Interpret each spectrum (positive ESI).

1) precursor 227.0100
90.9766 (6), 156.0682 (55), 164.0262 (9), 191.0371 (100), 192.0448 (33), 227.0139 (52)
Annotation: No confident match or formula. tR 4.6 min.

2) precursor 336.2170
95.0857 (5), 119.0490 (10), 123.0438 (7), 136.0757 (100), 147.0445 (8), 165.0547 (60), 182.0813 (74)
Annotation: Neutral formula C19H29NO4 ([M+H]+); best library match C10:0 N-Acyl Tyrosine, SMILES CCCCCCCCCC(=O)NC(Cc1ccc(O)cc1)C(=O)O. No standard was run, so an isomer is possible. tR 4.6 min.
Annotated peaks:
  95.0857 = C7H11+
  119.0490 = C8H7O+
  123.0438 = C7H7O2+
  136.0757 = C8H10NO+ tyrosine immonium
  147.0445 = C9H7O2+
  165.0547 = C9H9O3+ (*C(Cc1ccc(O)cc1)C(=O)O)
  182.0813 = C9H12NO3+ (*NC(Cc1ccc(O)cc1)C(=O)O)

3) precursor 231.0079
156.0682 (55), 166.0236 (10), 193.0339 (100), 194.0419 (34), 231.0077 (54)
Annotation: Not annotated. tR 4.6 min.

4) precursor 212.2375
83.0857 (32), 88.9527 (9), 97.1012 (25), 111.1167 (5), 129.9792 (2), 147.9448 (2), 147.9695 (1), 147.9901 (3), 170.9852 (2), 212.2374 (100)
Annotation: The ion is C14H30N+. Confidence 1.00. tR 4.7 min.
Annotated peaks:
  83.0857 = C6H11+
  97.1012 = C7H13+
  111.1167 = C8H15+
  212.2374 = precursor

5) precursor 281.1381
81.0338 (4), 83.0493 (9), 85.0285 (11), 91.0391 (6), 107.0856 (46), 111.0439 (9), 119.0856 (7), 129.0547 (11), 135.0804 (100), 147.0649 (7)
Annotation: The ion is C15H21O5+. Confidence 0.99. tR 4.8 min.
Annotated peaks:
  81.0338 = C5H5O+
  83.0493 = C5H7O+
  85.0285 = C4H5O2+
  91.0391 = C3H7O3+
  107.0856 = C8H11+
  111.0439 = C6H7O2+
  119.0856 = C9H11+
  129.0547 = C6H9O3+
  135.0804 = C9H11O+
  147.0649 = C6H11O4+
Chance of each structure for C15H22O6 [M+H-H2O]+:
  Cc1ccc(C2OC(CO)C(O)C(C(O)CO)O2)cc1C: 9%
  Cc1ccc(C2OCC(O)C(C(O)C(O)CO)O2)c(C)c1: 5%
  not listed: 86%

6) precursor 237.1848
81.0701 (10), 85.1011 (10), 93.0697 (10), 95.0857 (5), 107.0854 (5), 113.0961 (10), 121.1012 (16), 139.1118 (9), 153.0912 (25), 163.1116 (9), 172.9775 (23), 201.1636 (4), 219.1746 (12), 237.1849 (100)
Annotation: The ion is C15H25O2+. Confidence 1.00. tR 4.9 min.
Annotated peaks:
  81.0701 = C6H9+
  85.1011 = C6H13+
  93.0697 = C7H9+
  95.0857 = C7H11+
  107.0854 = C8H11+
  113.0961 = C7H13O+
  121.1012 = C9H13+
  139.1118 = C9H15O+ loss of C6H10O
  153.0912 = C9H13O2+ loss of C6H12
  163.1116 = C11H15O+ loss of C4H10O
  201.1636 = C15H21+ loss of 2 H2O
  219.1746 = C15H23O+ loss of H2O
  237.1849 = precursor

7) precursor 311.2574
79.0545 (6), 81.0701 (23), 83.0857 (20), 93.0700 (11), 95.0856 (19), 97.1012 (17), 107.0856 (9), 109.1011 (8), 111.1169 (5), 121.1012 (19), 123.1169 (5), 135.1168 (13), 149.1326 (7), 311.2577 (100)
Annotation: The ion is C19H35O3+. Confidence 1.00. tR 4.9 min.
Annotated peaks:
  79.0545 = C6H7+
  81.0701 = C6H9+
  83.0857 = C6H11+
  93.0700 = C7H9+
  95.0856 = C7H11+
  97.1012 = C7H13+
  107.0856 = C8H11+
  109.1011 = C8H13+
  111.1169 = C8H15+
  121.1012 = C9H13+
  123.1169 = C9H15+
  135.1168 = C10H15+
  149.1326 = C11H17+
  311.2577 = precursor

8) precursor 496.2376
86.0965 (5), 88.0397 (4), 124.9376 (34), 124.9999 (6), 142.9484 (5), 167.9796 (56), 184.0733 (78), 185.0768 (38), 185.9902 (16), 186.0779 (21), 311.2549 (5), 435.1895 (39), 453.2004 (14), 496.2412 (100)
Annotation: No annotation. tR 4.9 min.

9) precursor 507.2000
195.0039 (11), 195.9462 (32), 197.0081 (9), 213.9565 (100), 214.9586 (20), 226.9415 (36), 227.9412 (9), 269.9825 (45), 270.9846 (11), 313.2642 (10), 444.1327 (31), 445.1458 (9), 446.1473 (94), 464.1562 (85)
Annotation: No annotation. tR 4.9 min.

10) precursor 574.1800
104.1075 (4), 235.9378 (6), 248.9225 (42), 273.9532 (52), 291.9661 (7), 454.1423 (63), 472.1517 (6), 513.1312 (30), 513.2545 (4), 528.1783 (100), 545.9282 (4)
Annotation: Unassigned. tR 4.9 min.

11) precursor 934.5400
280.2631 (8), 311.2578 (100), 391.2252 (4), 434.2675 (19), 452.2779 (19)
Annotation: Unassigned. tR 4.9 min.

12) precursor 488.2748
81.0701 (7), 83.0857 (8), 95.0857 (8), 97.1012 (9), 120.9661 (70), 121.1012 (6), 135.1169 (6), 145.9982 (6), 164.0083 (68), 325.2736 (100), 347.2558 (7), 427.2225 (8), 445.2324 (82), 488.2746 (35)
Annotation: Likely formula C22H44NO7P ([M+Na]+, ion C22H44NNaO7P+). Class: Glycerophospholipids. Confidence 0.98. tR 5.0 min.
Annotated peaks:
  81.0701 = C6H9+
  83.0857 = C6H11+
  95.0857 = C7H11+
  97.1012 = C7H13+
  121.1012 = C9H13+
  135.1169 = C10H15+
  145.9982 = C2H6NNaO3P+
  164.0083 = C2H8NNaO4P+
  325.2736 = C20H37O3+
  347.2558 = C20H36NaO3+
  427.2225 = C20H37NaO6P+ loss of C2H7NO
  445.2324 = C20H39NaO7P+ loss of C2H5N
  488.2746 = precursor

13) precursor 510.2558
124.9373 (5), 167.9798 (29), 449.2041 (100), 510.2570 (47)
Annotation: Unassigned. tR 5.1 min.

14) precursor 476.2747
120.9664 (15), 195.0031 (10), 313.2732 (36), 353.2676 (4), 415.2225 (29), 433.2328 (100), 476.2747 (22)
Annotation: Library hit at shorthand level: LPE 16:0 | C21H44NO7P | [M+Na]+. tR 5.1 min.
Annotated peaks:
  195.0031 = C3H9NaO6P+
  313.2732 = C19H37O3+
  353.2676 = C19H38NaO4+
  415.2225 = C19H37NaO6P+ loss of C2H7NO
  433.2328 = C19H39NaO7P+ loss of C2H5N
  476.2747 = precursor

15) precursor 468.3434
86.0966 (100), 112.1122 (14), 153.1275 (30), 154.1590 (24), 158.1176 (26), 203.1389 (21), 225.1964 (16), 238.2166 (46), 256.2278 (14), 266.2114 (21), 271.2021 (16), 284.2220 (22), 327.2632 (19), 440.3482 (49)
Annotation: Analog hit: Xefoampeptide B | CCCCCCCC1CC(=O)NC(CC(C)C)C(=O)NC(CC(C)C)C(=O)NC(C(C)C)C(=O)O1 | [M+H]+ | delta -28.0313 | -C2H4. 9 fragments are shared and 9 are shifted. Ion C25H46N3O5+, neutral C25H45N3O5. Treat the relationship as a lead only. tR 5.1 min.
Annotated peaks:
  112.1122 = C7H14N+
  153.1275 = C10H17O+
  154.1590 = C10H20N+
  158.1176 = C8H16NO2+
  203.1389 = C9H19N2O3+
  225.1964 = C13H25N2O+
  238.2166 = C15H28NO+
  256.2278 = C15H30NO2+
  266.2114 = C16H28NO2+
  271.2021 = C14H27N2O3+
  284.2220 = C16H30NO3+
  327.2632 = C18H35N2O3+
  440.3482 = C24H46N3O4+ loss of CO

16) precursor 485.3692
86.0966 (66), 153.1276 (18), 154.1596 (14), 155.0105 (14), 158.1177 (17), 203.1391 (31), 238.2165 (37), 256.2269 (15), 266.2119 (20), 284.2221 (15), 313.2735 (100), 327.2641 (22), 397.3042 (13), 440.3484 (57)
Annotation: The ion is C25H49N4O5+. Class: Peptidomimetics. Confidence 1.00. tR 5.1 min.
Annotated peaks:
  86.0966 = C5H12N+
  153.1276 = C10H17O+
  154.1596 = C10H20N+
  158.1177 = C8H16NO2+
  203.1391 = C9H19N2O3+
  238.2165 = C15H28NO+
  256.2269 = C15H30NO2+
  266.2119 = C16H28NO2+
  284.2221 = C16H30NO3+
  313.2735 = C19H37O3+
  327.2641 = C18H35N2O3+
  440.3484 = C24H46N3O4+ loss of CH3NO

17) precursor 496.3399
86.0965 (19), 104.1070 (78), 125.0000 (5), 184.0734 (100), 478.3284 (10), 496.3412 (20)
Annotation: lysophosphatidylcholine; LPC 16:0; C24H50NO7P; [M+H]+. tR 5.1 min.
Annotated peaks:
  86.0965 = C5H12N+
  104.1070 = C5H14NO+
  125.0000 = C2H6O4P+
  184.0734 = C5H15NO4P+
  478.3284 = C24H49NO6P+ loss of H2O
  496.3412 = precursor

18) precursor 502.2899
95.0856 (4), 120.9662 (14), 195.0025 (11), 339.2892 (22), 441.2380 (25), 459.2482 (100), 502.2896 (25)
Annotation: C23H46NO7P, seen as [M+Na]+: LPE 18:1. The chain is known only by its carbons and double bonds. tR 5.2 min.
Annotated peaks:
  195.0025 = C3H9NaO6P+
  339.2892 = C21H39O3+
  441.2380 = C21H39NaO6P+ loss of C2H7NO
  459.2482 = C21H41NaO7P+ loss of C2H5N
  502.2896 = precursor

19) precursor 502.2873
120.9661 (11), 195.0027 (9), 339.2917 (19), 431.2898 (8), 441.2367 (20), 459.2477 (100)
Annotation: No confident match or formula. tR 5.2 min.

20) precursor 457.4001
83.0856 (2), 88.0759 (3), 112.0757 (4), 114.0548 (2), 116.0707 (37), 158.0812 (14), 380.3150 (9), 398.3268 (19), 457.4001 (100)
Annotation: The ion is C26H53N2O4+. Confidence 0.99. tR 5.2 min.
Annotated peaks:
  83.0856 = C6H11+
  88.0759 = C4H10NO+
  112.0757 = C6H10NO+
  114.0548 = C5H8NO2+
  116.0707 = C5H10NO2+
  158.0812 = C7H12NO3+
  380.3150 = C23H42NO3+ loss of C3H11NO
  398.3268 = C23H44NO4+ loss of C3H9N
  457.4001 = precursor

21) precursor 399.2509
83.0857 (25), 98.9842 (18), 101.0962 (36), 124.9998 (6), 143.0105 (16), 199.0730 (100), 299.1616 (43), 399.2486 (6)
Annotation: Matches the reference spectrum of Tri(butoxyethyl)phosphate. Formula C18H39O7P, ion [M+H]+, structure CCCCOCCOP(=O)(OCCOCCCC)OCCOCCCC. No standard was run, so an isomer is possible. tR 5.2 min.
Annotated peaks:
  83.0857 = C6H11+
  98.9842 = H4O4P+
  101.0962 = C6H13O+ (*CCOCCCC)
  124.9998 = C2H6O4P+
  143.0105 = C2H8O5P+
  199.0730 = C6H16O5P+
  299.1616 = C12H28O6P+ (*OP(=O)(OCCOCCCC)OCCOCCCC)
  399.2486 = precursor

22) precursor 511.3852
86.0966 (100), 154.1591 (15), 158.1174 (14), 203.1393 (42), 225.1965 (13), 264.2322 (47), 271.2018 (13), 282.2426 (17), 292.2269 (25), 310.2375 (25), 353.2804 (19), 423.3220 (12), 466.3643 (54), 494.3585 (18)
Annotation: Likely formula C27H47N3O5 ([M+NH4]+, ion C27H51N4O5+). Confidence 0.97. tR 5.3 min.
Annotated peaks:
  86.0966 = C5H12N+
  154.1591 = C10H20N+
  158.1174 = C8H16NO2+
  203.1393 = C9H19N2O3+
  225.1965 = C13H25N2O+
  264.2322 = C17H30NO+
  271.2018 = C14H27N2O3+
  282.2426 = C17H32NO2+
  292.2269 = C18H30NO2+
  310.2375 = C18H32NO3+
  353.2804 = C20H37N2O3+
  423.3220 = C24H43N2O4+ loss of C3H8N2O
  466.3643 = C26H48N3O4+ loss of CH3NO
  494.3585 = C27H48N3O5+ loss of NH3

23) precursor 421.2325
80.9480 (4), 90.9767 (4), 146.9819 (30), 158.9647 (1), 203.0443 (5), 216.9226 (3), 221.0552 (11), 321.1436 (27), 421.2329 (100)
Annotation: Likely formula C18H39O7P ([M+Na]+, ion C18H39NaO7P+). Confidence 0.99. tR 5.3 min.
Annotated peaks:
  146.9819 = C2H5NaO4P+
  203.0443 = C6H13NaO4P+
  221.0552 = C6H15NaO5P+
  321.1436 = C12H27NaO6P+
  421.2329 = precursor
Chance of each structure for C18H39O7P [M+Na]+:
  Tri(butoxyethyl)phosphate, CCCCOCCOP(=O)(OCCOCCCC)OCCOCCCC: 17%
  not listed: 83%

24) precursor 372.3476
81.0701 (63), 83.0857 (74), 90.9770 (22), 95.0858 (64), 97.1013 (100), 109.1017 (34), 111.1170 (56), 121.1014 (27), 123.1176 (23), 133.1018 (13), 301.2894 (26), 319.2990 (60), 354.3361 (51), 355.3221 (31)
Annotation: The ion is C22H46NO3+. Confidence 1.00. tR 5.3 min.
Annotated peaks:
  81.0701 = C6H9+
  83.0857 = C6H11+
  95.0858 = C7H11+
  97.1013 = C7H13+
  109.1017 = C8H13+
  111.1170 = C8H15+
  121.1014 = C9H13+
  123.1176 = C9H15+
  133.1018 = C10H13+
  301.2894 = C22H37+ loss of H9NO3
  319.2990 = C22H39O+ loss of 2 H2O + NH3
  354.3361 = C22H44NO2+ loss of H2O
  355.3221 = C22H43O3+ loss of NH3

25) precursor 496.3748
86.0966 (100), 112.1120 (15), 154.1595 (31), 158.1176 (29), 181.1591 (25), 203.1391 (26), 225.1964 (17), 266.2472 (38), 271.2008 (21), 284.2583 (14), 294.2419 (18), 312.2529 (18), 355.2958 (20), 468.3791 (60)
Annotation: Likely formula C27H49N3O5 ([M+H]+, ion C27H50N3O5+). Confidence 1.00. tR 5.3 min.
Annotated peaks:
  86.0966 = C5H12N+
  112.1120 = C7H14N+
  154.1595 = C10H20N+
  158.1176 = C8H16NO2+
  181.1591 = C12H21O+
  203.1391 = C9H19N2O3+
  225.1964 = C13H25N2O+
  266.2472 = C17H32NO+
  271.2008 = C14H27N2O3+
  284.2583 = C17H34NO2+
  294.2419 = C18H32NO2+
  312.2529 = C18H34NO3+
  355.2958 = C20H39N2O3+
  468.3791 = C26H50N3O4+ loss of CO
Chance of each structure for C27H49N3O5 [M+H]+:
  CCCCCCCCCC1CC(=O)NC(CC(C)C)C(=O)NC(CC(C)C)C(=O)NC(C)C(=O)O1 (in silico): 14%
  CCCCCCCCCC1CC(=O)NC(CC(C)C)C(=O)NC(C)C(=O)NC(CC(C)C)C(=O)O1 (in silico): 3%
  not listed: 83%

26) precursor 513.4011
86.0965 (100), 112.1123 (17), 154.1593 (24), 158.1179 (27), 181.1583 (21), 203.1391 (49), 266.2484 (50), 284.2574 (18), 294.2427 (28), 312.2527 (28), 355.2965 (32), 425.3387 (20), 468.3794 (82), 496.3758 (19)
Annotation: The ion is C27H53N4O5+. Class: Peptidomimetics. Confidence 1.00. tR 5.3 min.
Annotated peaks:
  86.0965 = C5H12N+
  112.1123 = C7H14N+
  154.1593 = C10H20N+
  158.1179 = C8H16NO2+
  181.1583 = C12H21O+
  203.1391 = C9H19N2O3+
  266.2484 = C17H32NO+
  294.2427 = C18H32NO2+
  312.2527 = C18H34NO3+
  355.2965 = C20H39N2O3+
  425.3387 = C24H45N2O4+ loss of C3H8N2O
  468.3794 = C26H50N3O4+ loss of CH3NO
  496.3758 = C27H50N3O5+ loss of NH3

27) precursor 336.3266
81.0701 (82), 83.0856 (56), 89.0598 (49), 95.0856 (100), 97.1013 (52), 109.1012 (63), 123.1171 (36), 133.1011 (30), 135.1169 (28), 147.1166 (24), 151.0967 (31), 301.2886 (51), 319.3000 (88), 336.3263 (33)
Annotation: Likely formula C22H41NO ([M+H]+, ion C22H42NO+). Confidence 0.94. tR 5.5 min.
Annotated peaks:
  81.0701 = C6H9+
  83.0856 = C6H11+
  95.0856 = C7H11+
  97.1013 = C7H13+
  109.1012 = C8H13+
  123.1171 = C9H15+
  133.1011 = C10H13+
  135.1169 = C10H15+
  147.1166 = C11H15+
  301.2886 = C22H37+ loss of H2O + NH3
  319.3000 = C22H39O+ loss of NH3
  336.3263 = precursor

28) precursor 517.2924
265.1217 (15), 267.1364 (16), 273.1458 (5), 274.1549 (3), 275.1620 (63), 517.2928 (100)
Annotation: No annotation. tR 5.5 min.

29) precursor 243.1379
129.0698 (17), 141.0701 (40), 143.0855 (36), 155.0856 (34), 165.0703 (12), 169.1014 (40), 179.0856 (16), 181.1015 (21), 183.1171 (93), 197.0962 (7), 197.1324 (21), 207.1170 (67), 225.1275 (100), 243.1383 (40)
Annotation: The ion is C16H19O2+. Confidence 1.00. tR 5.5 min.
Annotated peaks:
  129.0698 = C10H9+
  141.0701 = C11H9+
  143.0855 = C11H11+
  155.0856 = C12H11+ loss of C4H8O2
  165.0703 = C13H9+ loss of C3H10O2
  169.1014 = C13H13+ loss of C3H6O2
  179.0856 = C14H11+ loss of C2H8O2
  181.1015 = C14H13+ loss of C2H6O2
  183.1171 = C14H15+ loss of C2H4O2
  197.0962 = C14H13O+ loss of C2H6O
  197.1324 = C15H17+ loss of CH2O2
  207.1170 = C16H15+ loss of 2 H2O
  225.1275 = C16H17O+ loss of H2O
  243.1383 = precursor

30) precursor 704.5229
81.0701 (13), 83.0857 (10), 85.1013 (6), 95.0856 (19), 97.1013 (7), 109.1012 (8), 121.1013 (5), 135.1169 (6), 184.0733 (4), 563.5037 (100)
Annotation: Fragments are those of a phosphatidylethanolamine. Mass fits PE 33:1, C38H74NO8P, as [M+H]+. tR 5.5 min.
Annotated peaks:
  81.0701 = C6H9+
  83.0857 = C6H11+
  85.1013 = C6H13+
  95.0856 = C7H11+
  97.1013 = C7H13+
  109.1012 = C8H13+
  121.1013 = C9H13+
  135.1169 = C10H15+
  563.5037 = C36H67O4+

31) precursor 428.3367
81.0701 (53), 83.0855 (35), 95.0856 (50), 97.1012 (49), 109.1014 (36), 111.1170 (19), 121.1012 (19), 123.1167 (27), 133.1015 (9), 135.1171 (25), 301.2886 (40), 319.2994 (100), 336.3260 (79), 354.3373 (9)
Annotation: The ion is C24H46NO5+. Confidence 0.96. tR 5.5 min.
Annotated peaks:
  81.0701 = C6H9+
  83.0855 = C6H11+
  95.0856 = C7H11+
  97.1012 = C7H13+
  109.1014 = C8H13+
  111.1170 = C8H15+
  121.1012 = C9H13+
  123.1167 = C9H15+
  133.1015 = C10H13+
  135.1171 = C10H15+
  301.2886 = C22H37+
  319.2994 = C22H39O+
  336.3260 = C22H42NO+ loss of C2H4O4
  354.3373 = C22H44NO2+ loss of C2H2O3

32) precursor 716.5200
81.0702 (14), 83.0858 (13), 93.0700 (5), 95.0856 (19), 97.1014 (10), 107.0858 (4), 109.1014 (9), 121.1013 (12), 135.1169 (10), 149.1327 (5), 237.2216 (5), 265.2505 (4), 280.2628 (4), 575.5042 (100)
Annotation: Fragments are those of a phosphatidylethanolamine. Mass fits PE 34:2, C39H74NO8P, as [M+H]+. Sum composition; the individual chains are not resolved. tR 5.6 min.
Annotated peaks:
  81.0702 = C6H9+
  83.0858 = C6H11+
  93.0700 = C7H9+
  95.0856 = C7H11+
  97.1014 = C7H13+
  107.0858 = C8H11+
  109.1014 = C8H13+
  121.1013 = C9H13+
  135.1169 = C10H15+
  149.1327 = C11H17+
  237.2216 = C16H29O+
  280.2628 = C18H34NO+
  575.5042 = C37H67O4+

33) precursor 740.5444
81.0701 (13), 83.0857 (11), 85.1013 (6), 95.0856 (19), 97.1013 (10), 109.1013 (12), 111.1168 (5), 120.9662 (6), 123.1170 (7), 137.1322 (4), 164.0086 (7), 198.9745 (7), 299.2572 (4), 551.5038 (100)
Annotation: Fragments are those of a phosphatidylglycerol (or its isomer BMP). Mass fits PG 32:0, C38H75O10P, as [M+NH4]+. tR 5.6 min.
Annotated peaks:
  81.0701 = C6H9+
  83.0857 = C6H11+
  85.1013 = C6H13+
  95.0856 = C7H11+
  97.1013 = C7H13+
  109.1013 = C8H13+
  111.1168 = C8H15+
  123.1170 = C9H15+
  137.1322 = C10H17+
  299.2572 = C18H35O3+
  551.5038 = C35H67O4+

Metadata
Listed for the study as a whole: Pseudomonas, Bacillus
Mass spectrometer: Q Exactive
Medium: LB agar
Time: 24 h
Project: Pseud Bac timecourse 2
Repository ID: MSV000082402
